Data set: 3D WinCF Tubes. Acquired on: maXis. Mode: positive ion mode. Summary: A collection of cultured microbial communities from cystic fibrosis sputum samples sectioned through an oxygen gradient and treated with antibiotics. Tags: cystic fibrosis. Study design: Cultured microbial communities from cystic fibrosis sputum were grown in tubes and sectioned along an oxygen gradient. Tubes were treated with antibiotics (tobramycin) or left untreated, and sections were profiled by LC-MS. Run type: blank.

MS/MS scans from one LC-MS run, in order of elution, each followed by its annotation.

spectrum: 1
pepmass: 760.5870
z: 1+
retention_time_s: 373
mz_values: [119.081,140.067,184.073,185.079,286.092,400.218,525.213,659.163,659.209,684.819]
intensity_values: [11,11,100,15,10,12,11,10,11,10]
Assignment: PC 34:1, C42H82NO8P, [M+H]+; phosphatidylcholine by its class-specific fragments.

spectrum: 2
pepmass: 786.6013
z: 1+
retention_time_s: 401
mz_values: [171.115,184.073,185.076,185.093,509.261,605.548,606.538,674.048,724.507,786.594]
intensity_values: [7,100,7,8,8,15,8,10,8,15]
ann: ["C13H15+",null,null,"C6H18O4P+",null,"C39H73O4+",null,null,null,"C44H85NO8P+ precursor"]
Assignment: Level 3: PC 36:2 | C44H84NO8P | [M+H]+.

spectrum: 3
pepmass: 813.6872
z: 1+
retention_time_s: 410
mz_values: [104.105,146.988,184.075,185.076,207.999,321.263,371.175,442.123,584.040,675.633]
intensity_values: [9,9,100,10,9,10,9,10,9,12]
ann: [null,null,null,null,"C5H7NO6P+",null,null,null,null,null]
Assignment: sphingomyelin; SM 42:2;O2; C47H93N2O6P; [M+H]+.

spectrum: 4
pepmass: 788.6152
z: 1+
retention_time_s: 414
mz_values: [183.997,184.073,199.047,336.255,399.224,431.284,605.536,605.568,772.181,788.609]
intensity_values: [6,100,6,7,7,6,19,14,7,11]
ann: [null,null,null,"C20H34NO3+",null,null,null,"C43H73O+",null,null]
Assignment: Fragments are those of a phosphatidylcholine. Mass fits PC 36:1, C44H86NO8P, as [M+H]+.

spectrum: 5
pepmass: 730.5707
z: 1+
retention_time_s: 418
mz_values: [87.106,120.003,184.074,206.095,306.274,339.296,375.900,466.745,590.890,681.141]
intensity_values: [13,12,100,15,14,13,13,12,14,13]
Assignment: Level 4: C41H81NO7P+.

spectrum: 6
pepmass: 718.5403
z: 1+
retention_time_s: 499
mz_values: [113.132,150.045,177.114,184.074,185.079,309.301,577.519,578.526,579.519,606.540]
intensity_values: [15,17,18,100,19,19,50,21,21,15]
ann: ["C8H17+",null,null,null,null,null,"C37H69O4+","C33H73NO4P+",null,null]
Assignment: Composition C39H77NO8P+; not identified further. Likely class: Glycerophospholipids. (p = 0.94)

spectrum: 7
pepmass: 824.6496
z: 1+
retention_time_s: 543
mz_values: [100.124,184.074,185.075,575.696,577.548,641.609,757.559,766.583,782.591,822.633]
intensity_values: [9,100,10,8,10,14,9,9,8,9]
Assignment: [M+H]+ of PC O-40:4, C48H90NO7P (rule-based lipid annotation). Only the total of carbons and double bonds is known.

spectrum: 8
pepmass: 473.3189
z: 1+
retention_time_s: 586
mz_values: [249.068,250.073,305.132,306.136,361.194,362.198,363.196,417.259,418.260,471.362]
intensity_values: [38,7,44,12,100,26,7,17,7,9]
ann: [null,null,"C17H22O3P+",null,"C21H30O3P+",null,null,null,null,null]
Assignment: C29H46O3P+; most likely C29H45O3P as [M+H]+. No structure assigned. Likely class: Benzene and substituted derivatives. (p = 0.90).
Possible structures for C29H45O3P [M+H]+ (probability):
0.25 CC(C)(C)c1ccc(OP(C)(=O)Oc2ccc(C(C)(C)C)cc2C(C)(C)C)c(C(C)(C)C)c1
0.14 bis(2,4-ditert-butylphenyl) methyl phosphite, COP(Oc1ccc(C(C)(C)C)cc1C(C)(C)C)Oc1ccc(C(C)(C)C)cc1C(C)(C)C
0.11 Cc1cc(C(C)(C)C)c(OP(O)Oc2ccc(C(C)(C)C)cc2C(C)(C)C)c(C(C)(C)C)c1
0.50 something else

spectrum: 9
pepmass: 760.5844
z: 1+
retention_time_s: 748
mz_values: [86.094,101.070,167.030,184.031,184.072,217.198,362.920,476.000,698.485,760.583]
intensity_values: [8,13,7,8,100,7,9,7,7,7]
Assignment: Level 3: PC 34:1 | C42H82NO8P | [M+H]+.

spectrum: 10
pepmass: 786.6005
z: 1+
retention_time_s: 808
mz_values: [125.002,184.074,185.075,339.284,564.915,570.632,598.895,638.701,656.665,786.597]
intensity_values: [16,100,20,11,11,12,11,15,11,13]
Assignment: Lipid: PC 36:2 (C44H84NO8P, [M+H]+). Only the total of carbons and double bonds is known.
